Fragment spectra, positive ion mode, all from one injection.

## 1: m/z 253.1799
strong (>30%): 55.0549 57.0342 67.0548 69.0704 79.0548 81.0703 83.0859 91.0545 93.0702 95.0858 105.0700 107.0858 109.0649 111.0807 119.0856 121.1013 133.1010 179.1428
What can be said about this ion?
No annotation. Elutes at 4.7 min.

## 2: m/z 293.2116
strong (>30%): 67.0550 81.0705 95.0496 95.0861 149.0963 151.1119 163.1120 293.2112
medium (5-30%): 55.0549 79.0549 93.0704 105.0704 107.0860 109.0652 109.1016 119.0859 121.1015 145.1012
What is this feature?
[M+H-H2O]+ of FA 18:3;O2, C18H30O4; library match, given at the level the spectrum supports. The places of the oxygens and of any double bond are not determined. Elutes at 5.0 min.
Peak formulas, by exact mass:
  55.0549 C4H7+
  67.0550 C5H7+
  79.0549 C6H7+
  81.0705 C6H9+
  93.0704 C7H9+
  95.0496 C6H7O+ (C12H22O2 lost)
  95.0861 C7H11+ (C11H18O3 lost)
  105.0704 C8H9+ (C10H20O3 lost)
  107.0860 C8H11+ (C10H18O3 lost)
  109.0652 C7H9O+ (C11H20O2 lost)
  109.1016 C8H13+ (C10H16O3 lost)
  119.0859 C9H11+ (C9H18O3 lost)
  149.0963 C10H13O+ (C8H16O2 lost)
  163.1120 C11H15O+ (C7H14O2 lost)
  293.2112 C18H29O3+ precursor

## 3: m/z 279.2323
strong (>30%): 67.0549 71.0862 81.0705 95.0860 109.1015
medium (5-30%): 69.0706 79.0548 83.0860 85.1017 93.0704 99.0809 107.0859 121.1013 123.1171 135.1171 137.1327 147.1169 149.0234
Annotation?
FA 18:2;O, C18H32O3, [M+H-H2O]+ (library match). Elutes at 4.7 min.
Peak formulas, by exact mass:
  67.0549 C5H7+
  69.0706 C5H9+
  71.0862 C5H11+
  79.0548 C6H7+
  81.0705 C6H9+ (C12H22O2 lost)
  83.0860 C6H11+ (C12H20O2 lost)
  85.1017 C6H13+ (C12H18O2 lost)
  93.0704 C7H9+ (C11H22O2 lost)
  95.0860 C7H11+ (C11H20O2 lost)
  99.0809 C6H11O+ (C12H20O lost)
  107.0859 C8H11+ (C10H20O2 lost)
  109.1015 C8H13+ (C10H18O2 lost)
  137.1327 C10H17+ (C8H14O2 lost)

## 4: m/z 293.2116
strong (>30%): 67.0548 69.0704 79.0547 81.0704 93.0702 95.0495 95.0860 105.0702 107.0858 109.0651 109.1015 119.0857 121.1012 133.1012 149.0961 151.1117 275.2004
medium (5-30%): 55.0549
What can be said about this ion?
Lipid FA 18:3;O2 (C18H30O4, [M+H-H2O]+), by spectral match. The places of the oxygens and of any double bond are not determined. Elutes at 4.7 min.
Peak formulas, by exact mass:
  55.0549 C4H7+
  67.0548 C5H7+
  69.0704 C5H9+
  79.0547 C6H7+
  81.0704 C6H9+
  93.0702 C7H9+
  95.0495 C6H7O+ (C12H22O2 lost)
  95.0860 C7H11+ (C11H18O3 lost)
  105.0702 C8H9+ (C10H20O3 lost)
  107.0858 C8H11+ (C10H18O3 lost)
  109.0651 C7H9O+ (C11H20O2 lost)
  109.1015 C8H13+ (C10H16O3 lost)
  119.0857 C9H11+ (C9H18O3 lost)
  149.0961 C10H13O+ (C8H16O2 lost)
  151.1117 C10H15O+ (C8H14O2 lost)
  275.2004 C18H27O2+ (H2O lost)

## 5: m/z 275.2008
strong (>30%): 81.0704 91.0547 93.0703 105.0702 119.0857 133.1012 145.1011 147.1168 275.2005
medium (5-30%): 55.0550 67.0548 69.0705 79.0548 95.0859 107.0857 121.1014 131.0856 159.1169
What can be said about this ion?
C18H28O3, seen as [M+H-H2O]+: FA 18:4;O. Only the carbons, unsaturation and extra oxygens of the chain are known. Elutes at 4.9 min.
Peak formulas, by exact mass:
  55.0550 C4H7+
  67.0548 C5H7+
  69.0705 C5H9+
  79.0548 C6H7+ (C12H20O2 lost)
  81.0704 C6H9+ (C12H18O2 lost)
  91.0547 C7H7+ (C11H20O2 lost)
  93.0703 C7H9+ (C11H18O2 lost)
  95.0859 C7H11+ (C11H16O2 lost)
  105.0702 C8H9+ (C10H18O2 lost)
  107.0857 C8H11+ (C10H16O2 lost)
  119.0857 C9H11+ (C9H16O2 lost)
  131.0856 C10H11+ (C8H16O2 lost)
  275.2005 C18H27O2+ precursor

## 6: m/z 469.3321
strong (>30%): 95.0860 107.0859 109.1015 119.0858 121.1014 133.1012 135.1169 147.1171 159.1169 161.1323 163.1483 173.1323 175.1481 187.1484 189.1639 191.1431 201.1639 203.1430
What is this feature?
Level 3: C30H44O4 | [M+H]+ | C1CC2(C)CCC(C)(C(=O)O)CC2=C2CC(=O)C3C4(C)CCC(=O)C(C)(C)C4CCC3(C)C12C or isomer. Elutes at 5.1 min.
Peak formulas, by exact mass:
  95.0860 C7H11+
  107.0859 C8H11+
  109.1015 C8H13+
  119.0858 C9H11+
  161.1323 C12H17+
  163.1483 C12H19+
  173.1323 C13H17+
  175.1481 C13H19+
  187.1484 C14H19+
  189.1639 C14H21+

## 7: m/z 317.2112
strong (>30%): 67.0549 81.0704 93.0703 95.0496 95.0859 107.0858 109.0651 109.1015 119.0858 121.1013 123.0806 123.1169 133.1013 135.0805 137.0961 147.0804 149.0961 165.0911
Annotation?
Formula C20H28O3 ([M+H]+), rings plus double bonds: 7. No structure assigned. Elutes at 5.0 min.
Peak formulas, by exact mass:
  67.0549 C5H7+
  81.0704 C6H9+
  93.0703 C7H9+
  95.0496 C6H7O+
  95.0859 C7H11+
  107.0858 C8H11+
  109.0651 C7H9O+
  109.1015 C8H13+
  119.0858 C9H11+ (C11H18O3 lost)
  123.0806 C8H11O+ (C12H18O2 lost)
  135.0805 C9H11O+ (C11H18O2 lost)
  137.0961 C9H13O+ (C11H16O2 lost)
  147.0804 C10H11O+ (C10H18O2 lost)
  149.0961 C10H13O+ (C10H16O2 lost)
  165.0911 C10H13O2+ (C10H16O lost)

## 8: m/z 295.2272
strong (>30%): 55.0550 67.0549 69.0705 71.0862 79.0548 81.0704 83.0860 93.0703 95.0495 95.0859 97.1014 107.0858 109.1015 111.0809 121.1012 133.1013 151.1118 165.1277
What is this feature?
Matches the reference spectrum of FA 18:3;O: C18H30O3, ion [M+H]+. Elutes at 5.1 min.
Peak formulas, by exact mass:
  55.0550 C4H7+
  67.0549 C5H7+
  69.0705 C5H9+
  71.0862 C5H11+
  79.0548 C6H7+
  81.0704 C6H9+
  83.0860 C6H11+
  93.0703 C7H9+
  95.0495 C6H7O+
  95.0859 C7H11+
  97.1014 C7H13+ (C11H18O3 lost)
  107.0858 C8H11+ (C10H20O3 lost)
  109.1015 C8H13+ (C10H18O3 lost)
  151.1118 C10H15O+ (C8H16O2 lost)
  165.1277 C11H17O+ (C7H14O2 lost)

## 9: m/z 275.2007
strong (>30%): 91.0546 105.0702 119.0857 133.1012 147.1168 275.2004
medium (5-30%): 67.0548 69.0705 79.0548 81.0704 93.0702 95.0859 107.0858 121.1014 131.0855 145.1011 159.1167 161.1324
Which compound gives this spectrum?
C18H28O3, seen as [M+H-H2O]+: FA 18:4;O. Elutes at 4.8 min.
Peak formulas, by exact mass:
  67.0548 C5H7+
  69.0705 C5H9+
  79.0548 C6H7+ (C12H20O2 lost)
  81.0704 C6H9+ (C12H18O2 lost)
  91.0546 C7H7+ (C11H20O2 lost)
  93.0702 C7H9+ (C11H18O2 lost)
  95.0859 C7H11+ (C11H16O2 lost)
  105.0702 C8H9+ (C10H18O2 lost)
  107.0858 C8H11+ (C10H16O2 lost)
  119.0857 C9H11+ (C9H16O2 lost)
  131.0855 C10H11+ (C8H16O2 lost)
  161.1324 C12H17+ (C6H10O2 lost)
  275.2004 C18H27O2+ precursor

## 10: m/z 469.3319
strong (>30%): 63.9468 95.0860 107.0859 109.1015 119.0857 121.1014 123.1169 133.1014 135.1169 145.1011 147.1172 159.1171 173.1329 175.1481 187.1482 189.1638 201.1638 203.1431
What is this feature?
Level 3: C30H44O4 | [M+H]+ | CC1(C(=O)O)CCC2(C)CCC3(C)C(=C2C1)CC(=O)C1C2(C)CCC(=O)C(C)(C)C2CCC13C or isomer. Elutes at 5.0 min.
Peak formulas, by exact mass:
  95.0860 C7H11+
  107.0859 C8H11+
  109.1015 C8H13+
  119.0857 C9H11+
  173.1329 C13H17+
  175.1481 C13H19+
  187.1482 C14H19+
  189.1638 C14H21+

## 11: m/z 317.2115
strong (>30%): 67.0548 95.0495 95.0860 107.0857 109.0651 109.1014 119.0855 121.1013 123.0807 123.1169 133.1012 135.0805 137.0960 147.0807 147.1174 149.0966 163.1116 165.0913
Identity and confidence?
Level 4: C20H28O3 | [M+H]+. Elutes at 5.0 min.
Peak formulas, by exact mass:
  67.0548 C5H7+
  95.0495 C6H7O+
  95.0860 C7H11+
  107.0857 C8H11+
  109.0651 C7H9O+
  109.1014 C8H13+
  119.0855 C9H11+ (C11H18O3 lost)
  123.0807 C8H11O+ (C12H18O2 lost)
  135.0805 C9H11O+ (C11H18O2 lost)
  137.0960 C9H13O+ (C11H16O2 lost)
  147.0807 C10H11O+ (C10H18O2 lost)
  149.0966 C10H13O+ (C10H16O2 lost)
  163.1116 C11H15O+ (C9H14O2 lost)
  165.0913 C10H13O2+ (C10H16O lost)

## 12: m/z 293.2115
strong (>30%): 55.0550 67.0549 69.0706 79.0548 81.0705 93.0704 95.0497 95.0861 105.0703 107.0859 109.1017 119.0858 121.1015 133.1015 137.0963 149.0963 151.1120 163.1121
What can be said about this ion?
FA 18:3;O2, C18H30O4, [M+H-H2O]+ (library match). Elutes at 4.5 min.
Peak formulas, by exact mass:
  55.0550 C4H7+
  67.0549 C5H7+
  69.0706 C5H9+
  79.0548 C6H7+
  81.0705 C6H9+
  93.0704 C7H9+
  95.0497 C6H7O+ (C12H22O2 lost)
  95.0861 C7H11+ (C11H18O3 lost)
  105.0703 C8H9+ (C10H20O3 lost)
  107.0859 C8H11+ (C10H18O3 lost)
  109.1017 C8H13+ (C10H16O3 lost)
  119.0858 C9H11+ (C9H18O3 lost)
  137.0963 C9H13O+ (C9H16O2 lost)
  149.0963 C10H13O+ (C8H16O2 lost)
  151.1120 C10H15O+ (C8H14O2 lost)
  163.1121 C11H15O+ (C7H14O2 lost)

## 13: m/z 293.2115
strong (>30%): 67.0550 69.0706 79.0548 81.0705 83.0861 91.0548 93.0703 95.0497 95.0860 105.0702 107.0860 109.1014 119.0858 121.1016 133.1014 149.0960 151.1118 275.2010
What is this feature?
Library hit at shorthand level: FA 18:3;O2 | C18H30O4 | [M+H-H2O]+. Elutes at 4.7 min.
Peak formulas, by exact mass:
  67.0550 C5H7+
  69.0706 C5H9+
  79.0548 C6H7+
  81.0705 C6H9+
  83.0861 C6H11+
  91.0548 C7H7+
  93.0703 C7H9+
  95.0497 C6H7O+ (C12H22O2 lost)
  95.0860 C7H11+ (C11H18O3 lost)
  105.0702 C8H9+ (C10H20O3 lost)
  107.0860 C8H11+ (C10H18O3 lost)
  109.1014 C8H13+ (C10H16O3 lost)
  119.0858 C9H11+ (C9H18O3 lost)
  149.0960 C10H13O+ (C8H16O2 lost)
  151.1118 C10H15O+ (C8H14O2 lost)
  275.2010 C18H27O2+ (H2O lost)

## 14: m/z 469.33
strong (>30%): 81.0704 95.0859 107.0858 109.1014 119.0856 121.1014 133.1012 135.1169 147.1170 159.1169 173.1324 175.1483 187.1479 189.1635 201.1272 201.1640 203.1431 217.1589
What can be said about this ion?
[M+H]+ of C30H44O4; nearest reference C1(=O)CC2=C3CC(C)(C(=O)O)CCC3(C)CCC2(C)C2(C)CCC3C(C)(C)C(=O)CCC3(C)C12, or a close isomer. Elutes at 4.9 min.
Peak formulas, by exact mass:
  81.0704 C6H9+
  95.0859 C7H11+
  107.0858 C8H11+
  109.1014 C8H13+
  119.0856 C9H11+
  173.1324 C13H17+
  175.1483 C13H19+
  187.1479 C14H19+
  189.1635 C14H21+
  217.1589 C15H21O+

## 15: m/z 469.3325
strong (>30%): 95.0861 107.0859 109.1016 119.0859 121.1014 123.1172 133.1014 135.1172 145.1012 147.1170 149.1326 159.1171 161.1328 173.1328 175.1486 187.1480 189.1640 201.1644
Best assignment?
[M+H]+ of C30H44O4; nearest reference CC1(C(=O)O)CCC2(C)CCC3(C)C(=C2C1)CC(=O)C1C2(C)CCC(=O)C(C)(C)C2CCC13C, or a close isomer. Elutes at 5.1 min.
Peak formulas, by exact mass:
  95.0861 C7H11+
  107.0859 C8H11+
  109.1016 C8H13+
  119.0859 C9H11+
  149.1326 C11H17+
  161.1328 C12H17+
  173.1328 C13H17+
  175.1486 C13H19+
  187.1480 C14H19+
  189.1640 C14H21+

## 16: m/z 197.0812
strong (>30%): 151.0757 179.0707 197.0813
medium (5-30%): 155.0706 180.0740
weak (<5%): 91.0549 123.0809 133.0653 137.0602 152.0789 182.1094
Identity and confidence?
Xanthoxylin, C10H12O4, [M+H]+, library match (level 2). SMILES COc1cc(O)c(C(C)=O)c(OC)c1. Elutes at 4.3 min.
Peak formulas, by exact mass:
  91.0549 C7H7+ (C3H6O4 lost)
  123.0809 C8H11O+ (C2H2O3 lost)
  133.0653 C9H9O+ (CH2O2 + H2O lost)
  137.0602 C8H9O2+ (C2H4O2 lost)
  151.0757 C9H11O2+ (CH2O2 lost)
  155.0706 C8H11O3+ (C2H2O lost)
  179.0707 C10H11O3+ (H2O lost)
  197.0813 C10H13O4+ precursor

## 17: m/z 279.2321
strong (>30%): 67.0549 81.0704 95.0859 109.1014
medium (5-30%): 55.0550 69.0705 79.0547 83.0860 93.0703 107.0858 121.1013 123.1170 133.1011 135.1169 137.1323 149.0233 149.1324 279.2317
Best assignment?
C18H32O3, seen as [M+H-H2O]+: FA 18:2;O. Only the carbons, unsaturation and extra oxygens of the chain are known. Elutes at 5.0 min.
Peak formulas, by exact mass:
  55.0550 C4H7+
  67.0549 C5H7+
  69.0705 C5H9+
  79.0547 C6H7+
  81.0704 C6H9+ (C12H22O2 lost)
  83.0860 C6H11+ (C12H20O2 lost)
  93.0703 C7H9+ (C11H22O2 lost)
  95.0859 C7H11+ (C11H20O2 lost)
  107.0858 C8H11+ (C10H20O2 lost)
  109.1014 C8H13+ (C10H18O2 lost)
  137.1323 C10H17+ (C8H14O2 lost)
  149.1324 C11H17+ (C7H14O2 lost)
  279.2317 C18H31O2+ precursor

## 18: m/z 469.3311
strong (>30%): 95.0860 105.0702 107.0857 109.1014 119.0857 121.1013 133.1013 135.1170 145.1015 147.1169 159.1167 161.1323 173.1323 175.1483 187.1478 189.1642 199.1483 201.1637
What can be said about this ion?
Level 3: C30H44O4 | [M+H]+ | CC1(C(=O)O)CCC2(C)CCC3(C)C(=C2C1)CC(=O)C1C2(C)CCC(=O)C(C)(C)C2CCC13C or isomer. Elutes at 4.8 min.
Peak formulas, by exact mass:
  95.0860 C7H11+
  105.0702 C8H9+
  107.0857 C8H11+
  109.1014 C8H13+
  119.0857 C9H11+
  161.1323 C12H17+
  173.1323 C13H17+
  175.1483 C13H19+
  187.1478 C14H19+
  189.1642 C14H21+
  199.1483 C15H19+

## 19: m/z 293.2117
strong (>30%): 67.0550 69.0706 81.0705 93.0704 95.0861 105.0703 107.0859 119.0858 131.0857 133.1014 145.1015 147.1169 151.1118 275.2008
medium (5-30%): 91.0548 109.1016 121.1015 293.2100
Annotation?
C18H32O5, seen as [M+H-2H2O]+: FA 18:2;O3. Only the carbons, unsaturation and extra oxygens of the chain are known. Elutes at 5.1 min.
Peak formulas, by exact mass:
  67.0550 C5H7+
  69.0706 C5H9+
  81.0705 C6H9+
  91.0548 C7H7+
  93.0704 C7H9+
  95.0861 C7H11+ (C11H18O3 lost)
  105.0703 C8H9+ (C10H20O3 lost)
  107.0859 C8H11+ (C10H18O3 lost)
  109.1016 C8H13+ (C10H16O3 lost)
  119.0858 C9H11+ (C9H18O3 lost)
  131.0857 C10H11+ (C8H18O3 lost)
  151.1118 C10H15O+ (C8H14O2 lost)
  275.2008 C18H27O2+ (H2O lost)
  293.2100 C18H29O3+ precursor

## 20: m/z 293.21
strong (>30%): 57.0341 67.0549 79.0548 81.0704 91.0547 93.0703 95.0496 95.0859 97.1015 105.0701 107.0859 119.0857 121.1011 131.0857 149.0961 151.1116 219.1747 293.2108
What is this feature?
FA 18:3;O2, C18H30O4, [M+H-H2O]+ (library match). The places of the oxygens and of any double bond are not determined. Elutes at 4.3 min.
Peak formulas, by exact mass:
  57.0341 C3H5O+
  67.0549 C5H7+
  79.0548 C6H7+
  81.0704 C6H9+
  91.0547 C7H7+
  93.0703 C7H9+
  95.0496 C6H7O+ (C12H22O2 lost)
  95.0859 C7H11+ (C11H18O3 lost)
  97.1015 C7H13+ (C11H16O3 lost)
  105.0701 C8H9+ (C10H20O3 lost)
  107.0859 C8H11+ (C10H18O3 lost)
  119.0857 C9H11+ (C9H18O3 lost)
  131.0857 C10H11+ (C8H18O3 lost)
  149.0961 C10H13O+ (C8H16O2 lost)
  151.1116 C10H15O+ (C8H14O2 lost)
  293.2108 C18H29O3+ precursor

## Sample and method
Species: Euphorbiaceae
Mass spectrometer: Q-Exactive Plus
Preparation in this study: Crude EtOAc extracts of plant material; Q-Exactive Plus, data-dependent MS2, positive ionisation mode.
Extract: ethyl acetate
Method: Q-Exactive Plus, ddMS2, positive mode
Setting: New Caledonia
Material: plant crude extract
Data set: New Caledonian Euphorbiaceae part1
